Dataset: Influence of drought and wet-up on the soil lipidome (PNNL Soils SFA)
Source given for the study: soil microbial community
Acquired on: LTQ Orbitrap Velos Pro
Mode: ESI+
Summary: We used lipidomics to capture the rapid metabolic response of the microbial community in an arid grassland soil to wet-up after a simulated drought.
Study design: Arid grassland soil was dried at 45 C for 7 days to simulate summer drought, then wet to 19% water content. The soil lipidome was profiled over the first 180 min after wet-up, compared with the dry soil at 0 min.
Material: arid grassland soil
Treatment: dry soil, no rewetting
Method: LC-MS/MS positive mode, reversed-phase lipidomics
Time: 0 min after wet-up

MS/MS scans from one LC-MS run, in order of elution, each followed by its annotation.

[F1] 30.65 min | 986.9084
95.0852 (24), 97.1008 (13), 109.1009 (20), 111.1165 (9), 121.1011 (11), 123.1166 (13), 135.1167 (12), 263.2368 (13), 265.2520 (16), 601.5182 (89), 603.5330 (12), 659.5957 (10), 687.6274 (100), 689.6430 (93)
[M+NH4]+ of TG 60:3, C63H116O6 (rule-based lipid annotation).
Peak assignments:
95.0852 C7H11+
97.1008 C7H13+
109.1009 C8H13+
111.1165 C8H15+
121.1011 C9H13+
123.1166 C9H15+
135.1167 C10H15+
263.2368 C18H31O+
265.2520 C18H33O+
601.5182 C39H69O4+
603.5330 C39H71O4+
659.5957 C43H79O4+
687.6274 C45H83O4+
689.6430 C45H85O4+

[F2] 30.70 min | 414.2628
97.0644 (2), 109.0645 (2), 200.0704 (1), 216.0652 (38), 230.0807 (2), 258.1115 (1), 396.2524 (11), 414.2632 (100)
C25H36NO4+; most likely C25H35NO4 as [M+H]+. No structure assigned.
Ranked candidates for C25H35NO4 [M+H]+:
CCC(C)CC(C)CCC1CCCC(c2c(O)c(-c3ccc(O)cc3)c[nH]c2=O)O1, p=0.21
CCC(C)CC(C)CCC1CCCC(c2c(O)c(-c3ccccc3)cn(O)c2=O)O1 (in silico), p=0.04
not listed, p=0.75
Peak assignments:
97.0644 C6H9O+
109.0645 C7H9O+
216.0652 C12H10NO3+ (C13H26O lost)
230.0807 C13H12NO3+ (C12H24O lost)
396.2524 C25H34NO3+ (H2O lost)
414.2632 precursor

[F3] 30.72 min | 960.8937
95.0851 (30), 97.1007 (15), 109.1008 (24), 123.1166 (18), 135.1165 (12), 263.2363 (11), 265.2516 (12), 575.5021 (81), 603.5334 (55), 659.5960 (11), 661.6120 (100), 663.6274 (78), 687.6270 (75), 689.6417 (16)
[M+NH4]+ of TG 58:2, C61H114O6 (rule-based lipid annotation).
Peak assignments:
95.0851 C7H11+
97.1007 C7H13+
109.1008 C8H13+
123.1166 C9H15+
135.1165 C10H15+
263.2363 C18H31O+
265.2516 C18H33O+
575.5021 C37H67O4+
603.5334 C39H71O4+
659.5960 C43H79O4+
661.6120 C43H81O4+
663.6274 C43H83O4+
687.6270 C45H83O4+
689.6417 C45H85O4+

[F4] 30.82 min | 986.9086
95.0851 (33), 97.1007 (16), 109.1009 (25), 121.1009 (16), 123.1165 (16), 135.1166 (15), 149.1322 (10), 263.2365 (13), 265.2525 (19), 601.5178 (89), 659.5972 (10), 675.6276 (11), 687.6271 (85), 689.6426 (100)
Level 3: TG 60:3 | C63H116O6 | [M+NH4]+.
Peak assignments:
95.0851 C7H11+
97.1007 C7H13+
109.1009 C8H13+
121.1009 C9H13+
123.1165 C9H15+
135.1166 C10H15+
149.1322 C11H17+
263.2365 C18H31O+
265.2525 C18H33O+
601.5178 C39H69O4+
659.5972 C43H79O4+
675.6276 C44H83O4+
687.6271 C45H83O4+
689.6426 C45H85O4+

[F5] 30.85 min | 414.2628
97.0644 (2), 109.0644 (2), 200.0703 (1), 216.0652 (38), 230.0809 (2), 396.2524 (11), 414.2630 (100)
C25H36NO4+; most likely C25H35NO4 as [M+H]+. No structure assigned.
Ranked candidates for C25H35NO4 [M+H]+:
CCC(C)CC(C)CCC1CCCC(c2c(O)c(-c3ccc(O)cc3)c[nH]c2=O)O1, p=0.21
CCC(C)CC(C)CCC1CCCC(c2c(O)c(-c3ccccc3)cn(O)c2=O)O1 (in silico), p=0.04
not listed, p=0.75
Peak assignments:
97.0644 C6H9O+
109.0644 C7H9O+
216.0652 C12H10NO3+ (C13H26O lost)
230.0809 C13H12NO3+ (C12H24O lost)
396.2524 C25H34NO3+ (H2O lost)
414.2630 precursor

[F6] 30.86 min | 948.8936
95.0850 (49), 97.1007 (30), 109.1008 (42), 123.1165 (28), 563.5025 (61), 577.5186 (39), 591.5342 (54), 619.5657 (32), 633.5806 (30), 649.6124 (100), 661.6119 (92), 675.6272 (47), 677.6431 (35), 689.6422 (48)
[M+NH4]+ of TG 57:1, C60H114O6 (rule-based lipid annotation).
Peak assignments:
95.0850 C7H11+
97.1007 C7H13+
109.1008 C8H13+
123.1165 C9H15+
563.5025 C36H67O4+
577.5186 C37H69O4+
591.5342 C38H71O4+
619.5657 C40H75O4+
633.5806 C41H77O4+
649.6124 C42H81O4+
661.6119 C43H81O4+
675.6272 C44H83O4+
677.6431 C44H85O4+
689.6422 C45H85O4+

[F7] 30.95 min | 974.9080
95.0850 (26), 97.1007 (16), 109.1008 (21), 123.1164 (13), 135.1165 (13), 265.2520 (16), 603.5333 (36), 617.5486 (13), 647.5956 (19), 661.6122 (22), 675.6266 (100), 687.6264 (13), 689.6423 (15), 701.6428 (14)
triacylglycerol; TG 59:2; C62H116O6; [M+NH4]+.
Peak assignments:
95.0850 C7H11+
97.1007 C7H13+
109.1008 C8H13+
123.1164 C9H15+
135.1165 C10H15+
265.2520 C18H33O+
603.5333 C39H71O4+
617.5486 C40H73O4+
647.5956 C42H79O4+
661.6122 C43H81O4+
675.6266 C44H83O4+
687.6264 C45H83O4+
689.6423 C45H85O4+
701.6428 C46H85O4+

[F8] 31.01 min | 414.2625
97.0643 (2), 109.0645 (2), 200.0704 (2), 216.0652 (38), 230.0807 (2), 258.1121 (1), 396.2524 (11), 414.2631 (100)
C25H36NO4+; most likely C25H35NO4 as [M+H]+. No structure assigned.
Ranked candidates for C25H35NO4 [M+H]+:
CCC(C)CC(C)CCC1CCCC(c2c(O)c(-c3ccc(O)cc3)c[nH]c2=O)O1, p=0.21
CCC(C)CC(C)CCC1CCCC(c2c(O)c(-c3ccccc3)cn(O)c2=O)O1 (in silico), p=0.04
not listed, p=0.75
Peak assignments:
97.0643 C6H9O+
109.0645 C7H9O+
200.0704 C12H10NO2+
216.0652 C12H10NO3+ (C13H26O lost)
230.0807 C13H12NO3+ (C12H24O lost)
396.2524 C25H34NO3+ (H2O lost)
414.2631 precursor

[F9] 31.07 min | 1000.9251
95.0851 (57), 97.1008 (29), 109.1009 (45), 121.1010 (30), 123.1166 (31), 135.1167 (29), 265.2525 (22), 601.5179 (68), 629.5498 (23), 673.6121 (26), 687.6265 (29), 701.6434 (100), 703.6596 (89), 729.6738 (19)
triacylglycerol; TG 61:3; C64H118O6; [M+NH4]+.
Peak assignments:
95.0851 C7H11+
97.1008 C7H13+
109.1009 C8H13+
121.1010 C9H13+
123.1166 C9H15+
135.1167 C10H15+
265.2525 C18H33O+
601.5179 C39H69O4+
629.5498 C41H73O4+
673.6121 C44H81O4+
687.6265 C45H83O4+
701.6434 C46H85O4+
703.6596 C46H87O4+
729.6738 C48H89O4+

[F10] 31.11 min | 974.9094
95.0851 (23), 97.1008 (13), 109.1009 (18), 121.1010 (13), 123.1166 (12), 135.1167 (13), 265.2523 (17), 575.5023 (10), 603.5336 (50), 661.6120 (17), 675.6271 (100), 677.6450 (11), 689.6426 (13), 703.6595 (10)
triacylglycerol; TG 59:2; C62H116O6; [M+NH4]+.
Peak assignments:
95.0851 C7H11+
97.1008 C7H13+
109.1009 C8H13+
121.1010 C9H13+
123.1166 C9H15+
135.1167 C10H15+
265.2523 C18H33O+
575.5023 C37H67O4+
603.5336 C39H71O4+
661.6120 C43H81O4+
675.6271 C44H83O4+
677.6450 C44H85O4+
689.6426 C45H85O4+
703.6595 C46H87O4+

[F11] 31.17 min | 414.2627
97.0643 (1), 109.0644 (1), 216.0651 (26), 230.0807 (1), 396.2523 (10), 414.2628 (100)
C25H36NO4+; most likely C25H35NO4 as [M+H]+. No structure assigned.
Ranked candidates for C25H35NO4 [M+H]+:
CCC(C)CC(C)CCC1CCCC(c2c(O)c(-c3ccc(O)cc3)c[nH]c2=O)O1, p=0.21
CCC(C)CC(C)CCC1CCCC(c2c(O)c(-c3ccccc3)cn(O)c2=O)O1 (in silico), p=0.04
not listed, p=0.75
Peak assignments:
97.0643 C6H9O+
109.0644 C7H9O+
216.0651 C12H10NO3+ (C13H26O lost)
396.2523 C25H34NO3+ (H2O lost)
414.2628 precursor

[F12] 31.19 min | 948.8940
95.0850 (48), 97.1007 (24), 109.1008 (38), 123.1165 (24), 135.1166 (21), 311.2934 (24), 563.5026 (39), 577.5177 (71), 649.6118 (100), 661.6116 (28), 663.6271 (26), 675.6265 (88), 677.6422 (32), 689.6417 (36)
Level 3: TG 57:1 | C60H114O6 | [M+NH4]+. Sum composition; the individual chains are not resolved.
Peak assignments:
95.0850 C7H11+
97.1007 C7H13+
109.1008 C8H13+
123.1165 C9H15+
135.1166 C10H15+
311.2934 C20H39O2+
563.5026 C36H67O4+
577.5177 C37H69O4+
649.6118 C42H81O4+
661.6116 C43H81O4+
663.6271 C43H83O4+
675.6265 C44H83O4+
677.6422 C44H85O4+
689.6417 C45H85O4+

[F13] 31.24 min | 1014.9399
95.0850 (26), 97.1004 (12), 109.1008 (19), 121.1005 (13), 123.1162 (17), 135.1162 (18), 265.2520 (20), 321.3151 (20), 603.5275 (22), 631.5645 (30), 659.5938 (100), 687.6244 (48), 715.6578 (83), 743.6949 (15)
triacylglycerol; TG 62:3; C65H120O6; [M+NH4]+. Sum composition; the individual chains are not resolved.
Peak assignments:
95.0850 C7H11+
97.1004 C7H13+
109.1008 C8H13+
121.1005 C9H13+
123.1162 C9H15+
135.1162 C10H15+
265.2520 C18H33O+
321.3151 C22H41O+
631.5645 C41H75O4+
659.5938 C43H79O4+
687.6244 C45H83O4+
715.6578 C47H87O4+

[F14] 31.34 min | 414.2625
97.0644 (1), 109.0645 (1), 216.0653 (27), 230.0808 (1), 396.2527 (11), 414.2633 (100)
C25H36NO4+; most likely C25H35NO4 as [M+H]+. No structure assigned.
Ranked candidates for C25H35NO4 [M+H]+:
CCC(C)CC(C)CCC1CCCC(c2c(O)c(-c3ccc(O)cc3)c[nH]c2=O)O1, p=0.21
CCC(C)CC(C)CCC1CCCC(c2c(O)c(-c3ccccc3)cn(O)c2=O)O1 (in silico), p=0.04
not listed, p=0.75
Peak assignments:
97.0644 C6H9O+
109.0645 C7H9O+
216.0653 C12H10NO3+ (C13H26O lost)
230.0808 C13H12NO3+ (C12H24O lost)
396.2527 C25H34NO3+ (H2O lost)
414.2633 precursor

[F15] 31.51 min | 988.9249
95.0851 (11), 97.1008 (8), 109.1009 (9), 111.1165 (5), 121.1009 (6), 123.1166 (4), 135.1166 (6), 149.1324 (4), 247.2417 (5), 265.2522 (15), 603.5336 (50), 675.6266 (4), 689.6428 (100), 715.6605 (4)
Lipid: TG 60:2 (C63H118O6, [M+NH4]+). Sum composition; the individual chains are not resolved.
Peak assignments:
95.0851 C7H11+
97.1008 C7H13+
109.1009 C8H13+
111.1165 C8H15+
121.1009 C9H13+
123.1166 C9H15+
135.1166 C10H15+
149.1324 C11H17+
247.2417 C18H31+
265.2522 C18H33O+
603.5336 C39H71O4+
689.6428 C45H85O4+
715.6605 C47H87O4+

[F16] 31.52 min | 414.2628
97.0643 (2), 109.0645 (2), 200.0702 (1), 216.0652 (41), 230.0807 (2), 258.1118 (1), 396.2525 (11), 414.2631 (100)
C25H36NO4+; most likely C25H35NO4 as [M+H]+. No structure assigned.
Ranked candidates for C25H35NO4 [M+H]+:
CCC(C)CC(C)CCC1CCCC(c2c(O)c(-c3ccc(O)cc3)c[nH]c2=O)O1, p=0.21
CCC(C)CC(C)CCC1CCCC(c2c(O)c(-c3ccccc3)cn(O)c2=O)O1 (in silico), p=0.04
not listed, p=0.75
Peak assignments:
97.0643 C6H9O+
109.0645 C7H9O+
216.0652 C12H10NO3+ (C13H26O lost)
230.0807 C13H12NO3+ (C12H24O lost)
396.2525 C25H34NO3+ (H2O lost)
414.2631 precursor

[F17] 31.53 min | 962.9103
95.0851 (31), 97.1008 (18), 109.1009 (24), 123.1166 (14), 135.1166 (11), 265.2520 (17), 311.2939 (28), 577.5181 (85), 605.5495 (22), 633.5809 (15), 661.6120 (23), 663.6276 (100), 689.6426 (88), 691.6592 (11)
Lipid: TG 58:1 (C61H116O6, [M+NH4]+).
Peak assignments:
95.0851 C7H11+
97.1008 C7H13+
109.1009 C8H13+
123.1166 C9H15+
135.1166 C10H15+
265.2520 C18H33O+
311.2939 C20H39O2+
577.5181 C37H69O4+
605.5495 C39H73O4+
633.5809 C41H77O4+
661.6120 C43H81O4+
663.6276 C43H83O4+
689.6426 C45H85O4+
691.6592 C45H87O4+

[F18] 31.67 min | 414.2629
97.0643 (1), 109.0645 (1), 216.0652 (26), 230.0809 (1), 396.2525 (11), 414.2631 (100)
C25H36NO4+; most likely C25H35NO4 as [M+H]+. No structure assigned.
Ranked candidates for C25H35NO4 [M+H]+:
CCC(C)CC(C)CCC1CCCC(c2c(O)c(-c3ccc(O)cc3)c[nH]c2=O)O1, p=0.21
CCC(C)CC(C)CCC1CCCC(c2c(O)c(-c3ccccc3)cn(O)c2=O)O1 (in silico), p=0.04
not listed, p=0.75
Peak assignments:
97.0643 C6H9O+
109.0645 C7H9O+
216.0652 C12H10NO3+ (C13H26O lost)
230.0809 C13H12NO3+ (C12H24O lost)
396.2525 C25H34NO3+ (H2O lost)
414.2631 precursor

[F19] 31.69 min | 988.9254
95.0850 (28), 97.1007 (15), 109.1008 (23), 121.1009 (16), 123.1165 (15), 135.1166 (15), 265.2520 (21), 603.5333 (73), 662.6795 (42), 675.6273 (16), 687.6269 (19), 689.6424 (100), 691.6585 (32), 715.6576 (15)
The ion is C63H122NO6+.
Peak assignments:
95.0850 C7H11+
97.1007 C7H13+
109.1008 C8H13+
121.1009 C9H13+
123.1165 C9H15+
135.1166 C10H15+
265.2520 C18H33O+
603.5333 C39H71O4+
662.6795 C44H88NO2+
675.6273 C44H83O4+
687.6269 C45H83O4+
689.6424 C45H85O4+
691.6585 C45H87O4+
715.6576 C47H87O4+

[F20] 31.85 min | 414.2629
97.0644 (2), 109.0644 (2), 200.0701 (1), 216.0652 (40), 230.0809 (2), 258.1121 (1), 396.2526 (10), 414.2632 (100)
C25H36NO4+; most likely C25H35NO4 as [M+H]+. No structure assigned.
Ranked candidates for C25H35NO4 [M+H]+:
CCC(C)CC(C)CCC1CCCC(c2c(O)c(-c3ccc(O)cc3)c[nH]c2=O)O1, p=0.21
CCC(C)CC(C)CCC1CCCC(c2c(O)c(-c3ccccc3)cn(O)c2=O)O1 (in silico), p=0.04
not listed, p=0.75
Peak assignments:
97.0644 C6H9O+
109.0644 C7H9O+
216.0652 C12H10NO3+ (C13H26O lost)
230.0809 C13H12NO3+ (C12H24O lost)
396.2526 C25H34NO3+ (H2O lost)
414.2632 precursor

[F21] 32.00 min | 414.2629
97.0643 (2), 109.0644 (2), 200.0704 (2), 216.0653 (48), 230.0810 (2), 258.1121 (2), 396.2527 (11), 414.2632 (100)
C25H36NO4+; most likely C25H35NO4 as [M+H]+. No structure assigned.
Ranked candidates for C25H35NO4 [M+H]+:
CCC(C)CC(C)CCC1CCCC(c2c(O)c(-c3ccc(O)cc3)c[nH]c2=O)O1, p=0.21
CCC(C)CC(C)CCC1CCCC(c2c(O)c(-c3ccccc3)cn(O)c2=O)O1 (in silico), p=0.04
not listed, p=0.75
Peak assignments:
97.0643 C6H9O+
109.0644 C7H9O+
200.0704 C12H10NO2+
216.0653 C12H10NO3+ (C13H26O lost)
230.0810 C13H12NO3+ (C12H24O lost)
396.2527 C25H34NO3+ (H2O lost)
414.2632 precursor

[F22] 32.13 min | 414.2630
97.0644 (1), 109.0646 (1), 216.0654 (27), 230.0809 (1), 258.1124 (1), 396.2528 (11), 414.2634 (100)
C25H36NO4+; most likely C25H35NO4 as [M+H]+. No structure assigned.
Ranked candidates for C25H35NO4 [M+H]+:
CCC(C)CC(C)CCC1CCCC(c2c(O)c(-c3ccc(O)cc3)c[nH]c2=O)O1, p=0.21
CCC(C)CC(C)CCC1CCCC(c2c(O)c(-c3ccccc3)cn(O)c2=O)O1 (in silico), p=0.04
not listed, p=0.75
Peak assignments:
97.0644 C6H9O+
109.0646 C7H9O+
216.0654 C12H10NO3+ (C13H26O lost)
230.0809 C13H12NO3+ (C12H24O lost)
396.2528 C25H34NO3+ (H2O lost)
414.2634 precursor

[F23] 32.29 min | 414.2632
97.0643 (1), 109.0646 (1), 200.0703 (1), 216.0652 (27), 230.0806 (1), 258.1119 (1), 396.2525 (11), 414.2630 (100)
C25H36NO4+; most likely C25H35NO4 as [M+H]+. No structure assigned.
Ranked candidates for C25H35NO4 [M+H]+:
CCC(C)CC(C)CCC1CCCC(c2c(O)c(-c3ccc(O)cc3)c[nH]c2=O)O1, p=0.21
CCC(C)CC(C)CCC1CCCC(c2c(O)c(-c3ccccc3)cn(O)c2=O)O1 (in silico), p=0.04
not listed, p=0.75
Peak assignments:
97.0643 C6H9O+
109.0646 C7H9O+
216.0652 C12H10NO3+ (C13H26O lost)
230.0806 C13H12NO3+ (C12H24O lost)
396.2525 C25H34NO3+ (H2O lost)
414.2630 precursor

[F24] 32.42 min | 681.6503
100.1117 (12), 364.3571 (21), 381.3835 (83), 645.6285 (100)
C42H85N2O4+; most likely C42H84N2O4 as [M+H]+. No structure assigned.
Ranked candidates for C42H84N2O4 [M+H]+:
CCCCCCC(O)CCCCCCCCCCC(=O)NCCCCCCNC(=O)CCCCCCCCCCC(O)CCCCCC, p=0.30
CCCCCCCCC(O)CCCCCCCCC(=O)NCCCCCCNC(=O)CCCCCCCCC(O)CCCCCCCC, p=0.05
not listed, p=0.65
Peak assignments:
100.1117 C6H14N+
364.3571 C24H46NO+
381.3835 C24H49N2O+
645.6285 C42H81N2O2+ (2 H2O lost)

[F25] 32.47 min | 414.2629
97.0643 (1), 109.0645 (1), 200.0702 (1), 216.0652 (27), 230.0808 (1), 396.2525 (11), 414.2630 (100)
C25H36NO4+; most likely C25H35NO4 as [M+H]+. No structure assigned.
Ranked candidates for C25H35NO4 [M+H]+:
CCC(C)CC(C)CCC1CCCC(c2c(O)c(-c3ccc(O)cc3)c[nH]c2=O)O1, p=0.21
CCC(C)CC(C)CCC1CCCC(c2c(O)c(-c3ccccc3)cn(O)c2=O)O1 (in silico), p=0.04
not listed, p=0.75
Peak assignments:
97.0643 C6H9O+
109.0645 C7H9O+
216.0652 C12H10NO3+ (C13H26O lost)
230.0808 C13H12NO3+ (C12H24O lost)
396.2525 C25H34NO3+ (H2O lost)
414.2630 precursor

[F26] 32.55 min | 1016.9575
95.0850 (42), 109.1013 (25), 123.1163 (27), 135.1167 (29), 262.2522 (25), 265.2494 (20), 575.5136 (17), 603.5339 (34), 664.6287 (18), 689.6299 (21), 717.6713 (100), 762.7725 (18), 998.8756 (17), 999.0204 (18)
Precursor ion composition C65H126NO6+; no structure assigned.
Peak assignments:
95.0850 C7H11+
109.1013 C8H13+
123.1163 C9H15+
135.1167 C10H15+
262.2522 C18H32N+
603.5339 C39H71O4+
689.6299 C44H83NO4+•
717.6713 C47H89O4+

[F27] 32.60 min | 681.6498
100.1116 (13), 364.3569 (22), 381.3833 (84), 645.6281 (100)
C42H85N2O4+; most likely C42H84N2O4 as [M+H]+. No structure assigned.
Ranked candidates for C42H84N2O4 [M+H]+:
CCCCCCC(O)CCCCCCCCCCC(=O)NCCCCCCNC(=O)CCCCCCCCCCC(O)CCCCCC, p=0.30
CCCCCCCCC(O)CCCCCCCCC(=O)NCCCCCCNC(=O)CCCCCCCCC(O)CCCCCCCC, p=0.05
not listed, p=0.65
Peak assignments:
100.1116 C6H14N+
364.3569 C24H46NO+
381.3833 C24H49N2O+
645.6281 C42H81N2O2+ (2 H2O lost)

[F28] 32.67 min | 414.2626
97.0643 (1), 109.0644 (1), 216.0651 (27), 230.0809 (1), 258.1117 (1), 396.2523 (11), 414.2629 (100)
C25H36NO4+; most likely C25H35NO4 as [M+H]+. No structure assigned.
Ranked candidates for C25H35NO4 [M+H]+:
CCC(C)CC(C)CCC1CCCC(c2c(O)c(-c3ccc(O)cc3)c[nH]c2=O)O1, p=0.21
CCC(C)CC(C)CCC1CCCC(c2c(O)c(-c3ccccc3)cn(O)c2=O)O1 (in silico), p=0.04
not listed, p=0.75
Peak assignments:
97.0643 C6H9O+
109.0644 C7H9O+
216.0651 C12H10NO3+ (C13H26O lost)
230.0809 C13H12NO3+ (C12H24O lost)
396.2523 C25H34NO3+ (H2O lost)
414.2629 precursor

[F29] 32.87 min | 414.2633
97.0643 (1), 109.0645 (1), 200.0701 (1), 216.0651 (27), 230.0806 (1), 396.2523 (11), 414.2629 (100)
C25H36NO4+; most likely C25H35NO4 as [M+H]+. No structure assigned.
Ranked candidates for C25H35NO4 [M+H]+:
CCC(C)CC(C)CCC1CCCC(c2c(O)c(-c3ccc(O)cc3)c[nH]c2=O)O1, p=0.21
CCC(C)CC(C)CCC1CCCC(c2c(O)c(-c3ccccc3)cn(O)c2=O)O1 (in silico), p=0.04
not listed, p=0.75
Peak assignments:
109.0645 C7H9O+
216.0651 C12H10NO3+ (C13H26O lost)
230.0806 C13H12NO3+ (C12H24O lost)
396.2523 C25H34NO3+ (H2O lost)
414.2629 precursor

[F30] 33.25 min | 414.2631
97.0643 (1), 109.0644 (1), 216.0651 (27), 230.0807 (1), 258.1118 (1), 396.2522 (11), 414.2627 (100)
C25H36NO4+; most likely C25H35NO4 as [M+H]+. No structure assigned.
Ranked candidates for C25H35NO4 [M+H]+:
CCC(C)CC(C)CCC1CCCC(c2c(O)c(-c3ccc(O)cc3)c[nH]c2=O)O1, p=0.21
CCC(C)CC(C)CCC1CCCC(c2c(O)c(-c3ccccc3)cn(O)c2=O)O1 (in silico), p=0.04
not listed, p=0.75
Peak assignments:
97.0643 C6H9O+
109.0644 C7H9O+
216.0651 C12H10NO3+ (C13H26O lost)
230.0807 C13H12NO3+ (C12H24O lost)
396.2522 C25H34NO3+ (H2O lost)
414.2627 precursor

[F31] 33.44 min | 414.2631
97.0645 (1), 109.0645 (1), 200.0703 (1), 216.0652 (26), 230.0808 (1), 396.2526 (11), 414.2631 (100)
C25H36NO4+; most likely C25H35NO4 as [M+H]+. No structure assigned.
Ranked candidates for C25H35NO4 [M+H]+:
CCC(C)CC(C)CCC1CCCC(c2c(O)c(-c3ccc(O)cc3)c[nH]c2=O)O1, p=0.21
CCC(C)CC(C)CCC1CCCC(c2c(O)c(-c3ccccc3)cn(O)c2=O)O1 (in silico), p=0.04
not listed, p=0.75
Peak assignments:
97.0645 C6H9O+
109.0645 C7H9O+
216.0652 C12H10NO3+ (C13H26O lost)
230.0808 C13H12NO3+ (C12H24O lost)
396.2526 C25H34NO3+ (H2O lost)
414.2631 precursor

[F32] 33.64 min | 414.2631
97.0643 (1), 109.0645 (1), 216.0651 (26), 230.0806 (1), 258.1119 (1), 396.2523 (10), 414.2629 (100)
C25H36NO4+; most likely C25H35NO4 as [M+H]+. No structure assigned.
Ranked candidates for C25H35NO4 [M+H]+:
CCC(C)CC(C)CCC1CCCC(c2c(O)c(-c3ccc(O)cc3)c[nH]c2=O)O1, p=0.21
CCC(C)CC(C)CCC1CCCC(c2c(O)c(-c3ccccc3)cn(O)c2=O)O1 (in silico), p=0.04
not listed, p=0.75
Peak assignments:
97.0643 C6H9O+
109.0645 C7H9O+
216.0651 C12H10NO3+ (C13H26O lost)
230.0806 C13H12NO3+ (C12H24O lost)
396.2523 C25H34NO3+ (H2O lost)
414.2629 precursor

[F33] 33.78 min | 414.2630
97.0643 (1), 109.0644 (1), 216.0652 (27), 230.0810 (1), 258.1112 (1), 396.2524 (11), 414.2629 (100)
C25H36NO4+; most likely C25H35NO4 as [M+H]+. No structure assigned.
Ranked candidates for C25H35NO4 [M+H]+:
CCC(C)CC(C)CCC1CCCC(c2c(O)c(-c3ccc(O)cc3)c[nH]c2=O)O1, p=0.21
CCC(C)CC(C)CCC1CCCC(c2c(O)c(-c3ccccc3)cn(O)c2=O)O1 (in silico), p=0.04
not listed, p=0.75
Peak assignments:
97.0643 C6H9O+
109.0644 C7H9O+
216.0652 C12H10NO3+ (C13H26O lost)
230.0810 C13H12NO3+ (C12H24O lost)
396.2524 C25H34NO3+ (H2O lost)
414.2629 precursor
